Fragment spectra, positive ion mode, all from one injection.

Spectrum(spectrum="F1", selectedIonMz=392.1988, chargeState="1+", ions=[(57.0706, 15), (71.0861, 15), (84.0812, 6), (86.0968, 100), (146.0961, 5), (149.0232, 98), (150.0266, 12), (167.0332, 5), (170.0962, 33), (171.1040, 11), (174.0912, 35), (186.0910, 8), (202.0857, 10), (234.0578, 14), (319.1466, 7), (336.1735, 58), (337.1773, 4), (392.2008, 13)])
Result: Likely formula C20H29N3O3S ([M+H]+, ion C20H30N3O3S+). Retention time: 16.9 min.
Peak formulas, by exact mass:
392.2008 C20H30N3O3S+ (precursor)
336.1735 C17H26N3O2S+
234.0578 C12H12NO2S+
202.0857 C12H12NO2+
186.0910 C12H12NO+
174.0912 C11H12NO+
171.1040 C12H13N+•
170.0962 C12H12N+
149.0232 C8H5O3+
146.0961 C10H12N+
86.0968 C5H12N+
84.0812 C5H10N+
71.0861 C5H11+
57.0706 C4H9+
Candidates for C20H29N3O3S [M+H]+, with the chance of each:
CCC(=O)NCCCCCNS(=O)(=O)c1cccc2c(N(C)C)cccc12 (in silico): 0.21
other: 0.79

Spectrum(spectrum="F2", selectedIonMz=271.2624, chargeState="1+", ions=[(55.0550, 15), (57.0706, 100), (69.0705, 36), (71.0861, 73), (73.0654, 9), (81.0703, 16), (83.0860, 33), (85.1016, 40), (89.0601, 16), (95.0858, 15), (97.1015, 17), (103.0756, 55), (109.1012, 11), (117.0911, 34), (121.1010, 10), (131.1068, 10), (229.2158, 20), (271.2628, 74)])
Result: Likely formula C17H34O2 ([M+H]+, ion C17H35O2+). Retention time: 2.2 min.
Peak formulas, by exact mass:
271.2628 C17H35O2+ (precursor)
229.2158 C14H29O2+
131.1068 C7H15O2+
121.1010 C9H13+
117.0911 C6H13O2+
109.1012 C8H13+
103.0756 C5H11O2+
97.1015 C7H13+
95.0858 C7H11+
85.1016 C6H13+
83.0860 C6H11+
81.0703 C6H9+
73.0654 C4H9O+
71.0861 C5H11+
69.0705 C5H9+
57.0706 C4H9+
55.0550 C4H7+
Candidates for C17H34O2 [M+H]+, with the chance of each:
Methyl hexadecanoate, CCCCCCCCCCCCCCCC(=O)OC: 0.38
other: 0.62

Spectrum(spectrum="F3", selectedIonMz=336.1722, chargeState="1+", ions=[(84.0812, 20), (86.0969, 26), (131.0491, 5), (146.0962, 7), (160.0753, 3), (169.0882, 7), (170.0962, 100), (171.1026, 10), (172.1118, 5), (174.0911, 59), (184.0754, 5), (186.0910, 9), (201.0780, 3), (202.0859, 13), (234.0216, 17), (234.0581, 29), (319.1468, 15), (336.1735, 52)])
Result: C17H25N3O2S, [M+H]+: Dansylcadaverine or an isomer (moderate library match). c1cc(S(=O)(=O)NCCCCCN)c2cccc(N(C)C)c2c1. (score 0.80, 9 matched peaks). Retention time: 11.1 min.
Peak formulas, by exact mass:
336.1735 C17H26N3O2S+ (precursor)
234.0581 C12H12NO2S+
186.0910 C12H12NO+
174.0911 C11H12NO+
172.1118 C12H14N+
170.0962 C12H12N+
86.0969 C5H12N+
84.0812 C5H10N+

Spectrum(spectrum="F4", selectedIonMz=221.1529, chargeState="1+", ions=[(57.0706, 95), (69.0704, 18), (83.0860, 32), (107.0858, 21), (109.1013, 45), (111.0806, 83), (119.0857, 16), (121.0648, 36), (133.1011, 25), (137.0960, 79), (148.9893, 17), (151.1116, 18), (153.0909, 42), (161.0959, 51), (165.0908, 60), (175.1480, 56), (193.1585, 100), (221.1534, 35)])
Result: The ion is C14H21O2+. Retention time: 2.5 min.
Peak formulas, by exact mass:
221.1534 C14H21O2+ (precursor)
193.1585 C13H21O+
175.1480 C13H19+
165.0908 C10H13O2+
161.0959 C11H13O+
153.0909 C9H13O2+
151.1116 C10H15O+
137.0960 C9H13O+
133.1011 C10H13+
121.0648 C8H9O+
119.0857 C9H11+
111.0806 C7H11O+
109.1013 C8H13+
107.0858 C8H11+
83.0860 C6H11+
69.0704 C5H9+
57.0706 C4H9+

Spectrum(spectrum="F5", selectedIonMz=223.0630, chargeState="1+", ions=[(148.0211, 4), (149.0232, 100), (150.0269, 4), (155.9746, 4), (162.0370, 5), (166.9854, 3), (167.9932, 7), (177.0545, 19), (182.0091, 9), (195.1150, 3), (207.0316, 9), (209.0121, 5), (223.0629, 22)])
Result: Unassigned. Retention time: 19.5 min.

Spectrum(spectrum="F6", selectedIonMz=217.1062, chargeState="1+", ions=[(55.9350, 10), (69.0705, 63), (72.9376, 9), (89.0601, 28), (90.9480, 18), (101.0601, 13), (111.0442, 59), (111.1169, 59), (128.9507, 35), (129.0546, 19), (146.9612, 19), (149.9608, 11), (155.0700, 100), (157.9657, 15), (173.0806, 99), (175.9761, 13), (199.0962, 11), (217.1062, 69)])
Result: Likely formula C10H16O5 ([M+H]+, ion C10H17O5+). Retention time: 7.8 min.
Peak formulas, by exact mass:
217.1062 C10H17O5+ (precursor)
199.0962 C10H15O4+
173.0806 C8H13O4+
155.0700 C8H11O3+
129.0546 C6H9O3+
111.1169 C8H15+
111.0442 C6H7O2+
101.0601 C5H9O2+
89.0601 C4H9O2+
69.0705 C5H9+
Candidates, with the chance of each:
Lactone G (AA-DEG), O=C1CCCCC(=O)OCCOCCO1 as [M+H]+: 0.30
bis(2-hydroxyethyl) hexanedioate, O=C(CCCCC(=O)OCCO)OCCO as [M+H-H2O]+: 0.10
6-[2-(2-hydroxyethoxy)ethoxy]-6-oxohexanoic acid, O=C(O)CCCCC(=O)OCCOCCO as [M+H-H2O]+: 0.03
other: 0.57

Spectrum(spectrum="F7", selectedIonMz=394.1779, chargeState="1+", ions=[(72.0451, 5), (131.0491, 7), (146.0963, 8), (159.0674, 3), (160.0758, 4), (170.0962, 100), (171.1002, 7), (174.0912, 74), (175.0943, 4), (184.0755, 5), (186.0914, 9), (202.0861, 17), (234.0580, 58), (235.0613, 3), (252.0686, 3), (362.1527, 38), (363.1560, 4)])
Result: Likely formula C19H27N3O4S ([M+H]+, ion C19H28N3O4S+). Likely class: Naphthalenes. Retention time: 18.7 min.
Peak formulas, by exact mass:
362.1527 C18H24N3O3S+
234.0580 C12H12NO2S+
202.0861 C12H12NO2+
186.0914 C12H12NO+
174.0912 C11H12NO+
170.0962 C12H12N+
146.0963 C10H12N+
131.0491 C9H7O+
72.0451 C3H6NO+
Candidates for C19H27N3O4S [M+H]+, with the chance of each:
COC(=O)NCCCCCNS(=O)(=O)c1cccc2c(N(C)C)cccc12 (in silico): 0.13
other: 0.87

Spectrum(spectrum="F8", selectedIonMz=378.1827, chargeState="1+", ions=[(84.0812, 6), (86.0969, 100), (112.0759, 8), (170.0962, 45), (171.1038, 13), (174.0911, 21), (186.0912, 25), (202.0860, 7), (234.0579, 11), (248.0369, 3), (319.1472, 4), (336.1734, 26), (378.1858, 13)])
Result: Likely formula C19H27N3O3S ([M+H]+, ion C19H28N3O3S+). Retention time: 13.8 min.
Peak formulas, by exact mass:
378.1858 C19H28N3O3S+ (precursor)
336.1734 C17H26N3O2S+
234.0579 C12H12NO2S+
202.0860 C12H12NO2+
186.0912 C12H12NO+
174.0911 C11H12NO+
171.1038 C12H13N+•
170.0962 C12H12N+
112.0759 C6H10NO+
86.0969 C5H12N+
84.0812 C5H10N+
Candidates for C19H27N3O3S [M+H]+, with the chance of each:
CC(=O)NCCCCCNS(=O)(=O)c1cccc2c(N(C)C)cccc12 (in silico): 0.21
other: 0.79

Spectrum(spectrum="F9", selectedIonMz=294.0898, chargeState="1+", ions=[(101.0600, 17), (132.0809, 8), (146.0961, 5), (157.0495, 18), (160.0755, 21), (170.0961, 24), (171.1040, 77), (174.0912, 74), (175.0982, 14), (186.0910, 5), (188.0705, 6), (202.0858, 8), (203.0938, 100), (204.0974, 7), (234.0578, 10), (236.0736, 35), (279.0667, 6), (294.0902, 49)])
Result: Likely formula C13H15N3O3S ([M+H]+, ion C13H16N3O3S+). Retention time: 12.2 min.
Peak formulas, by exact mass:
294.0902 C13H16N3O3S+ (precursor)
236.0736 C12H14NO2S+
234.0578 C12H12NO2S+
203.0938 C12H13NO2+•
202.0858 C12H12NO2+
188.0705 C11H10NO2+
186.0910 C12H12NO+
174.0912 C11H12NO+
171.1040 C12H13N+•
170.0961 C12H12N+
160.0755 C10H10NO+
157.0495 C5H7N3O3+•
146.0961 C10H12N+
132.0809 C9H10N+
101.0600 C5H9O2+
Candidates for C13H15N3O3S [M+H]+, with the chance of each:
CN(C)c1cccc2c(S(=O)(=O)NNC=O)cccc12 (in silico): 0.13
other: 0.87

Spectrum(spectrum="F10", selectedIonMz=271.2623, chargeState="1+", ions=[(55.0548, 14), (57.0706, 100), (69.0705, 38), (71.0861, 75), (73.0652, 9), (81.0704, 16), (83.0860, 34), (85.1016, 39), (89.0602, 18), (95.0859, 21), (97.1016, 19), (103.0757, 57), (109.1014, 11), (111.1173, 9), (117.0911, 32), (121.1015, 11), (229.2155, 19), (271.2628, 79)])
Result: Likely formula C17H34O2 ([M+H]+, ion C17H35O2+). Retention time: 2.5 min.
Peak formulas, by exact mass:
271.2628 C17H35O2+ (precursor)
121.1015 C9H13+
117.0911 C6H13O2+
111.1173 C8H15+
109.1014 C8H13+
103.0757 C5H11O2+
97.1016 C7H13+
95.0859 C7H11+
85.1016 C6H13+
83.0860 C6H11+
81.0704 C6H9+
73.0652 C4H9O+
71.0861 C5H11+
69.0705 C5H9+
57.0706 C4H9+
55.0548 C4H7+
Candidates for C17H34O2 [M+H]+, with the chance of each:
Methyl hexadecanoate, CCCCCCCCCCCCCCCC(=O)OC: 0.38
other: 0.62

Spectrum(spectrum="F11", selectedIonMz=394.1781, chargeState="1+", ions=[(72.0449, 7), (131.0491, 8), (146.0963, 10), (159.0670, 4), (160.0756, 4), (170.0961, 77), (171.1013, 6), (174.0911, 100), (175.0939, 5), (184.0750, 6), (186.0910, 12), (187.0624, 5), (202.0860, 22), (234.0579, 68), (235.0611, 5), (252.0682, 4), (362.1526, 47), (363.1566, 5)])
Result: Likely formula C19H27N3O4S ([M+H]+, ion C19H28N3O4S+). Retention time: 19.2 min.
Peak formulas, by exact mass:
362.1526 C18H24N3O3S+
234.0579 C12H12NO2S+
202.0860 C12H12NO2+
186.0910 C12H12NO+
184.0750 C4H14N3O3S+
174.0911 C11H12NO+
170.0961 C12H12N+
160.0756 C10H10NO+
146.0963 C10H12N+
131.0491 C9H7O+
72.0449 C3H6NO+
Candidates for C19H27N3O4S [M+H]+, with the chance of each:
COC(=O)NCCCCCNS(=O)(=O)c1cccc2c(N(C)C)cccc12 (in silico): 0.13
other: 0.87

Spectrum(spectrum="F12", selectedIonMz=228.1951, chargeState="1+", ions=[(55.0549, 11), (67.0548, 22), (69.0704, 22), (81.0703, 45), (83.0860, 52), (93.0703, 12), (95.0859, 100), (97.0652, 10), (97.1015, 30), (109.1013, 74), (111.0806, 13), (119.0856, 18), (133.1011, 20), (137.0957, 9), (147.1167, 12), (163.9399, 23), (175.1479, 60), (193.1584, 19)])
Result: The ion is C13H26NO2+. Retention time: 17.2 min.
Peak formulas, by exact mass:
193.1584 C13H21O+
175.1479 C13H19+
147.1167 C11H15+
133.1011 C10H13+
119.0856 C9H11+
111.0806 C7H11O+
109.1013 C8H13+
97.1015 C7H13+
97.0652 C6H9O+
95.0859 C7H11+
93.0703 C7H9+
83.0860 C6H11+
81.0703 C6H9+
69.0704 C5H9+
67.0548 C5H7+
55.0549 C4H7+

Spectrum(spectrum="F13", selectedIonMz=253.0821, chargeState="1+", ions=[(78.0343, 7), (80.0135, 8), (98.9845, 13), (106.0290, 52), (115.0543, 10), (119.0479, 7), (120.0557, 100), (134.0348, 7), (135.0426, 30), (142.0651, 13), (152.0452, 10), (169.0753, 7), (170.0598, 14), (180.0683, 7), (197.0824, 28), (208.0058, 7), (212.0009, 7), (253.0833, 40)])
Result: Likely formula C12H8N6O ([M+H]+, ion C12H9N6O+). Retention time: 7.4 min.
Peak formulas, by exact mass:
253.0833 C12H9N6O+ (precursor)
197.0824 C11H9N4+
134.0348 C6H4N3O+
120.0557 C6H6N3+
106.0290 C6H4NO+
80.0135 C4H2NO+
78.0343 C5H4N+
Candidates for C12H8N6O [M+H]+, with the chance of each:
1-(benzotriazol-1-yloxy)benzotriazole, c1ccc2c(c1)nnn2On1nnc2ccccc21: 0.25
5-(2H-benzotriazol-5-yloxy)-2H-benzotriazole, c1cc2n[nH]nc2cc1Oc1ccc2n[nH]nc2c1: 0.05
other: 0.70

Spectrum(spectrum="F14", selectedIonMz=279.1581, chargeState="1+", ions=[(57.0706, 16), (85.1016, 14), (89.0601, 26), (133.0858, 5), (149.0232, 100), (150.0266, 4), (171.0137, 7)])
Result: Likely formula C16H22O4 ([M+H]+, ion C16H23O4+). Retention time: 13.7 min.
Peak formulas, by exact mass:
149.0232 C8H5O3+
85.1016 C6H13+
57.0706 C4H9+
Candidates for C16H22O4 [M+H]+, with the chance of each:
Dibutyl phthalate, CCCCOC(=O)c1ccccc1C(=O)OCCCC: 0.30
Diisobutyl phthalate, CC(C)COC(=O)c1ccccc1C(=O)OCC(C)C: 0.10
MEHP, CCCCC(CC)COC(=O)c1ccccc1C(=O)O: 0.05
Octyl hydrogen phthalate, CCCCCCCCOC(=O)c1ccccc1C(=O)O: 0.03
other: 0.52

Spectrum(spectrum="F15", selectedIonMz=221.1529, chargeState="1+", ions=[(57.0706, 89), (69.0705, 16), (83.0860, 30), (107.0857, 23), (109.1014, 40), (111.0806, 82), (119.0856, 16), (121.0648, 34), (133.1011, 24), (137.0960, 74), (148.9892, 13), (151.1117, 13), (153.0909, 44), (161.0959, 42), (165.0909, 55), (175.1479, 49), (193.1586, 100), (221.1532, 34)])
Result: The ion is C14H21O2+. Retention time: 2.9 min.
Peak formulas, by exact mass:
221.1532 C14H21O2+ (precursor)
193.1586 C13H21O+
175.1479 C13H19+
165.0909 C10H13O2+
161.0959 C11H13O+
153.0909 C9H13O2+
151.1117 C10H15O+
137.0960 C9H13O+
133.1011 C10H13+
121.0648 C8H9O+
119.0856 C9H11+
111.0806 C7H11O+
109.1014 C8H13+
107.0857 C8H11+
83.0860 C6H11+
69.0705 C5H9+
57.0706 C4H9+

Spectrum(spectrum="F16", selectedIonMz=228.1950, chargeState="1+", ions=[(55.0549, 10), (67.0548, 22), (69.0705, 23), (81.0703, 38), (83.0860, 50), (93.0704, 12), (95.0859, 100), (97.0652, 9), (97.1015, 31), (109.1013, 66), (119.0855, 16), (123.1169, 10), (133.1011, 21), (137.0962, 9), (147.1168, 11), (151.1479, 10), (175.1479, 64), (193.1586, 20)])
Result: The ion is C13H26NO2+. Likely class: Fatty Acyls. Retention time: 17.6 min.
Peak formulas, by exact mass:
193.1586 C13H21O+
175.1479 C13H19+
151.1479 C11H19+
147.1168 C11H15+
133.1011 C10H13+
123.1169 C9H15+
119.0855 C9H11+
109.1013 C8H13+
97.1015 C7H13+
97.0652 C6H9O+
95.0859 C7H11+
93.0704 C7H9+
83.0860 C6H11+
81.0703 C6H9+
69.0705 C5H9+
67.0548 C5H7+
55.0549 C4H7+

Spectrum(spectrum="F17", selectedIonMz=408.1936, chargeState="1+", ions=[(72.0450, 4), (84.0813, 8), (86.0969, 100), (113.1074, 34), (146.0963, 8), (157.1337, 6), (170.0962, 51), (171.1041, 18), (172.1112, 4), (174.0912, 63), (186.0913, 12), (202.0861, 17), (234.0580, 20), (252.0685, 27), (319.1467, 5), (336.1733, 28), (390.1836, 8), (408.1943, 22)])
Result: Likely formula C20H29N3O4S ([M+H]+, ion C20H30N3O4S+). Retention time: 13.7 min.
Peak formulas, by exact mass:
408.1943 C20H30N3O4S+ (precursor)
252.0685 C12H14NO3S+
234.0580 C12H12NO2S+
202.0861 C12H12NO2+
186.0913 C12H12NO+
174.0912 C11H12NO+
171.1041 C12H13N+•
170.0962 C12H12N+
157.1337 C8H17N2O+
146.0963 C10H12N+
113.1074 C6H13N2+
86.0969 C5H12N+
84.0813 C5H10N+
72.0450 C3H6NO+
Candidates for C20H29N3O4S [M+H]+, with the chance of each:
CC(O)C(=O)NCCCCCNS(=O)(=O)c1cccc2c(N(C)C)cccc12 (in silico): 0.21
other: 0.79

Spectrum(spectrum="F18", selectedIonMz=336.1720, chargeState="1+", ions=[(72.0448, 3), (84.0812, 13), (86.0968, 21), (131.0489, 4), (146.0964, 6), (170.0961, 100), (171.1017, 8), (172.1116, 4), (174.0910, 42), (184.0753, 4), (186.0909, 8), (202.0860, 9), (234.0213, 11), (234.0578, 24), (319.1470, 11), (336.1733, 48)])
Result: Best structure, with high confidence: Dansylcadaverine, CN(C)c1cccc2c(S(=O)(=O)NCCCCCN)cccc12 (C17H25N3O2S, [M+H]+). Retention time: 10.6 min.
Peak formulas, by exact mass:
336.1733 C17H26N3O2S+ (precursor)
319.1470 C17H23N2O2S+
234.0578 C12H12NO2S+ (piece *S(=O)(=O)c1cccc2c(N(C)C)cccc12)
202.0860 C12H12NO2+
186.0909 C12H12NO+
174.0910 C11H12NO+
170.0961 C12H12N+ (piece *c1cccc2c(N(C)C)cccc12)
146.0964 C10H12N+
86.0968 C5H12N+ (piece *CCCCCN)
84.0812 C5H10N+
Candidates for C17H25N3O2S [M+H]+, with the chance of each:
Dansylcadaverine, CN(C)c1cccc2c(S(=O)(=O)NCCCCCN)cccc12: 0.99
other: 0.01

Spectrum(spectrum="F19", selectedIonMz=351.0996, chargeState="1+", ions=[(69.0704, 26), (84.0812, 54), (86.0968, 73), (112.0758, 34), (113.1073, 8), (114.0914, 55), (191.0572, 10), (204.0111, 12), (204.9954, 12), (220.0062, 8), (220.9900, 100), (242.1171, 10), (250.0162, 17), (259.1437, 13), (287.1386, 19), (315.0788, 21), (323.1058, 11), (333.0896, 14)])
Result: Likely formula C16H18N2O5S ([M+H]+, ion C16H19N2O5S+). Retention time: 13.9 min.
Peak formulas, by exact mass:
323.1058 C15H19N2O4S+
287.1386 C16H19N2O3+
259.1437 C15H19N2O2+
242.1171 C15H16NO2+
220.0062 C10H6NO3S+
204.0111 C10H6NO2S+
191.0572 C10H9NO3+•
114.0914 C6H12NO+
113.1073 C6H13N2+
112.0758 C6H10NO+
86.0968 C5H12N+
84.0812 C5H10N+
69.0704 C5H9+

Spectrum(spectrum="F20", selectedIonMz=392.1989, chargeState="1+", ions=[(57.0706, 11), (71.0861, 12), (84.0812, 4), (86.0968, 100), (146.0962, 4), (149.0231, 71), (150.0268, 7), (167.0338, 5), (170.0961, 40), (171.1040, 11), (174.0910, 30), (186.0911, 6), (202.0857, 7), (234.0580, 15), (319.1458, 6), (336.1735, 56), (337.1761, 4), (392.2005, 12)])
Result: Likely formula C20H29N3O3S ([M+H]+, ion C20H30N3O3S+). Retention time: 16.5 min.
Peak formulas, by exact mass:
392.2005 C20H30N3O3S+ (precursor)
336.1735 C17H26N3O2S+
234.0580 C12H12NO2S+
202.0857 C12H12NO2+
186.0911 C12H12NO+
174.0910 C11H12NO+
171.1040 C12H13N+•
170.0961 C12H12N+
149.0231 C8H5O3+
86.0968 C5H12N+
84.0812 C5H10N+
71.0861 C5H11+
57.0706 C4H9+
Candidates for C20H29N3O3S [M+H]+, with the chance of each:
CCC(=O)NCCCCCNS(=O)(=O)c1cccc2c(N(C)C)cccc12 (in silico): 0.21
other: 0.79

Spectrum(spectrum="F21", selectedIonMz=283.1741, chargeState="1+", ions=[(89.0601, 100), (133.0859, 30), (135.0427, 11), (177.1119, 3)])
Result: C12H26O7, seen as [M+H]+. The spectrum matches Hexaethylene glycol, OCCOCCOCCOCCOCCOCCO (MSI level 2). A positional isomer or stereoisomer could give the same spectrum. Retention time: 6.0 min.
Peak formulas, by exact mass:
177.1119 C8H17O4+ (piece *CCOCCOCCOCCO)
133.0859 C6H13O3+ (piece *CCOCCOCCO)
89.0601 C4H9O2+ (piece *CCOCCO)

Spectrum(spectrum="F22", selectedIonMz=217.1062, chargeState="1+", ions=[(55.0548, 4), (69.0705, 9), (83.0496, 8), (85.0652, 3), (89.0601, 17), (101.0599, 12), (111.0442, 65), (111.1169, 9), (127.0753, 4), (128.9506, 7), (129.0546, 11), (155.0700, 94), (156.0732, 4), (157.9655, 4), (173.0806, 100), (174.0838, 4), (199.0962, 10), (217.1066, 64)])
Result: The ion is C10H17O5+. Retention time: 9.2 min.
Peak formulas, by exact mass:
217.1066 C10H17O5+ (precursor)
199.0962 C10H15O4+
173.0806 C8H13O4+
155.0700 C8H11O3+
129.0546 C6H9O3+
111.1169 C8H15+
111.0442 C6H7O2+
101.0599 C5H9O2+
89.0601 C4H9O2+
83.0496 C5H7O+
69.0705 C5H9+

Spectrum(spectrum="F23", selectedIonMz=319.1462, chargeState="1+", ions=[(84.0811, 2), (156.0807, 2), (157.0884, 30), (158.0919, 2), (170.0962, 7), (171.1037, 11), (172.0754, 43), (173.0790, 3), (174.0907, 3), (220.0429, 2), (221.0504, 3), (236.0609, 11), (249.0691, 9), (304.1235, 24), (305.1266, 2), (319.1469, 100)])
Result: Likely formula C17H22N2O2S ([M+H]+, ion C17H23N2O2S+). Retention time: 10.5 min.
Peak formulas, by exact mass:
319.1469 C17H23N2O2S+ (precursor)
304.1235 C16H20N2O2S+•
249.0691 C12H13N2O2S+
236.0609 C11H12N2O2S+•
220.0429 C11H10NO2S+
174.0907 C11H12NO+
172.0754 C11H10NO+
171.1037 C12H13N+•
170.0962 C12H12N+
157.0884 C11H11N+•
156.0807 C11H10N+

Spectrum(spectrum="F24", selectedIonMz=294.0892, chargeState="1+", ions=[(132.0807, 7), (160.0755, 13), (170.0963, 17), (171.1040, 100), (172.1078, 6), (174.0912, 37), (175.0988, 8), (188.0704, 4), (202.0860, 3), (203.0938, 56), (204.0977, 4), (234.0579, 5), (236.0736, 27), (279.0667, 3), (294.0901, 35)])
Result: Likely formula C13H15N3O3S ([M+H]+, ion C13H16N3O3S+). Retention time: 11.4 min.
Peak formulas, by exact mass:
294.0901 C13H16N3O3S+ (precursor)
236.0736 C12H14NO2S+
234.0579 C12H12NO2S+
203.0938 C12H13NO2+•
188.0704 C11H10NO2+
174.0912 C11H12NO+
171.1040 C12H13N+•
170.0963 C12H12N+
160.0755 C10H10NO+
132.0807 C9H10N+
Candidates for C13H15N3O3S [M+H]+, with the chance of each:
CN(C)c1cccc2c(S(=O)(=O)NNC=O)cccc12 (in silico): 0.13
other: 0.87

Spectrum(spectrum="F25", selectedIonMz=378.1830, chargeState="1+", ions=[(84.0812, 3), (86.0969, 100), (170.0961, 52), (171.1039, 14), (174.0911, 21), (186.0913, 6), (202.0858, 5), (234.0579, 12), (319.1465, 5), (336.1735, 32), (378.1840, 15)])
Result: Likely formula C19H27N3O3S ([M+H]+, ion C19H28N3O3S+). Likely class: Naphthalenes. Retention time: 14.7 min.
Peak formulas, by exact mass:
378.1840 C19H28N3O3S+ (precursor)
336.1735 C17H26N3O2S+
234.0579 C12H12NO2S+
202.0858 C12H12NO2+
186.0913 C12H12NO+
174.0911 C11H12NO+
171.1039 C12H13N+•
170.0961 C12H12N+
86.0969 C5H12N+
Candidates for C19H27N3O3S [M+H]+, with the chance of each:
CC(=O)NCCCCCNS(=O)(=O)c1cccc2c(N(C)C)cccc12 (in silico): 0.21
other: 0.79

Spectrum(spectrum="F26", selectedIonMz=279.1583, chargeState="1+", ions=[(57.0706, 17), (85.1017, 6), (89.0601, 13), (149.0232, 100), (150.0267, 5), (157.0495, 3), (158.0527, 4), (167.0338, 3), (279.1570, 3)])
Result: Likely formula C16H22O4 ([M+H]+, ion C16H23O4+). Likely class: Benzene and substituted derivatives. Retention time: 15.6 min.
Peak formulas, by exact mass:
279.1570 C16H23O4+ (precursor)
149.0232 C8H5O3+
85.1017 C6H13+
57.0706 C4H9+
Candidates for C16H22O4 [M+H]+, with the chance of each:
Dibutyl phthalate, CCCCOC(=O)c1ccccc1C(=O)OCCCC: 0.30
Diisobutyl phthalate, CC(C)COC(=O)c1ccccc1C(=O)OCC(C)C: 0.11
other: 0.59

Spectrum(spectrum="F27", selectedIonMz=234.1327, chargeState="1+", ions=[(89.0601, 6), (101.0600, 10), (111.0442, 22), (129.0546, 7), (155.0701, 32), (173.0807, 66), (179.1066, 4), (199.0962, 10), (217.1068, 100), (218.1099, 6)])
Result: The ion is C10H20NO5+. Retention time: 9.4 min.
Peak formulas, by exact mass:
217.1068 C10H17O5+
199.0962 C10H15O4+
173.0807 C8H13O4+
155.0701 C8H11O3+
129.0546 C6H9O3+
111.0442 C6H7O2+
101.0600 C5H9O2+
89.0601 C4H9O2+

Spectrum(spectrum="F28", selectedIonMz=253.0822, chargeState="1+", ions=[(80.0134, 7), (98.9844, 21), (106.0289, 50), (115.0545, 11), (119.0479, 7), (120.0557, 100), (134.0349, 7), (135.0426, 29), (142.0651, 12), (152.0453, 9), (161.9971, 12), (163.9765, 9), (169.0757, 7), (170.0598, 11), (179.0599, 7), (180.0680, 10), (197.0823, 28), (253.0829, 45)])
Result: Likely formula C12H8N6O ([M+H]+, ion C12H9N6O+). Retention time: 6.5 min.
Peak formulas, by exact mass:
253.0829 C12H9N6O+ (precursor)
197.0823 C11H9N4+
135.0426 C6H5N3O+•
134.0349 C6H4N3O+
120.0557 C6H6N3+
106.0289 C6H4NO+
80.0134 C4H2NO+
Candidates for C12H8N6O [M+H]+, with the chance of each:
1-(benzotriazol-1-yloxy)benzotriazole, c1ccc2c(c1)nnn2On1nnc2ccccc21: 0.24
5-(2H-benzotriazol-5-yloxy)-2H-benzotriazole, c1cc2n[nH]nc2cc1Oc1ccc2n[nH]nc2c1: 0.05
other: 0.71

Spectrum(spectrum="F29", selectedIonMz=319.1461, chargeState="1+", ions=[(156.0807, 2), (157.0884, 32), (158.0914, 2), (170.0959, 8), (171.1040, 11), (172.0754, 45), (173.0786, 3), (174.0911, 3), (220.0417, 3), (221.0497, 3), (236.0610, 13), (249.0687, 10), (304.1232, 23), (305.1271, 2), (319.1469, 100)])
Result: Likely formula C17H22N2O2S ([M+H]+, ion C17H23N2O2S+). Retention time: 11.1 min.
Peak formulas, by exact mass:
319.1469 C17H23N2O2S+ (precursor)
236.0610 C11H12N2O2S+•
174.0911 C11H12NO+
172.0754 C11H10NO+
171.1040 C12H13N+•
170.0959 C12H12N+
157.0884 C11H11N+•
156.0807 C11H10N+

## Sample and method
Source given for the study: environmental samples
Study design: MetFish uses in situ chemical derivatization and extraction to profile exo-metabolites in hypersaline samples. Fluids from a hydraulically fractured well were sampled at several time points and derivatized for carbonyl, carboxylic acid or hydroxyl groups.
Method: carboxylic derivatization
Data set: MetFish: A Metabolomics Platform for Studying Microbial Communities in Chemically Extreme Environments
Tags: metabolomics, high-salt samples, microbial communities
